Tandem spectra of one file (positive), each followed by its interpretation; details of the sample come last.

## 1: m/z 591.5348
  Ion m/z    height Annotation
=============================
   83.085        10  C6H11+
   97.102         9  C7H13+
  111.114         6
  112.118         5
  121.067         5
  124.119         5
  135.118        11
  139.112         5 C9H15O+
  149.135         7
  165.163         5 C12H21+
  177.162         8
  185.154         5 C11H21O2+
  205.191         5
  209.196         5
  227.218         5
  247.242        37 C18H31+
  265.251        32 C18H33O+
  283.258         5
  311.295       100 C20H39O2+
  312.298        30
  557.701        10
  588.385         9
  588.555        14
  588.898         9
  589.363        27
  589.434        20
  589.537         9
  589.590         6
Best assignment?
Composition C38H71O4+; not identified further. Class: Fatty Acyls. Confidence 0.98. RT 10.3 min.

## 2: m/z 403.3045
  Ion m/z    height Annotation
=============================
  119.068        11
  123.117         4  C9H15+
  138.059         3
  177.111         4
  215.851         4
  255.240         5
  283.214         5
  283.263       100 C18H35O2+
  284.265        18
  291.945         4
  309.277         4
  326.796         4
  343.081         3
  347.993         5
  365.292         4
  401.293         5
What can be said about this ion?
Composition C22H43O6+; not identified further. Confidence 0.94. RT 7.5 min.
Candidates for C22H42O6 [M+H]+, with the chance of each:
  Span 40, CCCCCCCCCCCCCCCC(=O)OCC(O)C1OCC(O)C1O 34%
  2-[2-(2-hexadecanoyloxyethoxy)ethoxy]acetic acid, CCCCCCCCCCCCCCCC(=O)OCCOCCOCC(=O)O 7%
  none of these 59%

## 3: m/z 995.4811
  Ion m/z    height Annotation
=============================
   89.057         6
  119.086         6  C9H11+
  130.075         6
  170.110         6
  225.143         6
  225.193         6
  227.201        10 C14H27O2+
  235.144         7
  298.178         7 C16H26O5+•
  305.168         6
  431.235         6
  517.319        11 C23H49O12+
  575.339         8
  695.376         9 C38H56NaO10+
  696.396        13
  755.400         9
  756.420         6 C37H65NaO14+•
  757.415         6
  815.423        14
  875.442         8
  876.421         7
  897.622         6
  935.458        25 C46H72NaO18+ loss of C2H4O2
  937.479        10
  962.963         7
  992.536         6
  992.627         9
  995.476       100 C48H76NaO20+ (precursor)
Identity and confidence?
Composition C48H76NaO20+; not identified further. Confidence 0.90. RT 6.5 min.

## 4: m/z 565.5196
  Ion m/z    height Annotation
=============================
   81.069         3
   83.085         4
   85.102         4  C6H13+
   95.085         4  C7H11+
   97.101         5  C7H13+
  121.102         5  C9H13+
  125.096         4 C8H13O+
  135.116         8 C10H15+
  139.113         4
  149.132         6 C11H17+
  153.128         4
  157.123         5 C9H17O2+
  163.147         3
  171.138         3
  185.153         5 C11H21O2+
  195.174         4 C13H23O+
  199.169         4 C12H23O2+
  213.185         5 C13H25O2+
  227.200         3
  247.241        17 C18H31+
  248.246         4
  265.252       100 C18H33O+
  266.255        17
  283.263        79 C18H35O2+
  284.266        12
  529.498         9 C36H65O2+ loss of 2 H2O
  530.501         5
  547.512         7
Annotation?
Composition C36H69O4+; not identified further. Class: Fatty Acyls. Confidence 1.00. RT 8.5 min.

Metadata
Source: Homo sapiens
Acquired on: maXis impact HD
Method: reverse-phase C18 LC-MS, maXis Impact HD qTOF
Extract: 90% ethanol-water
Material: stool (fecal swab)
Data set: American Gut Phase 1 - Metabolomics
MassIVE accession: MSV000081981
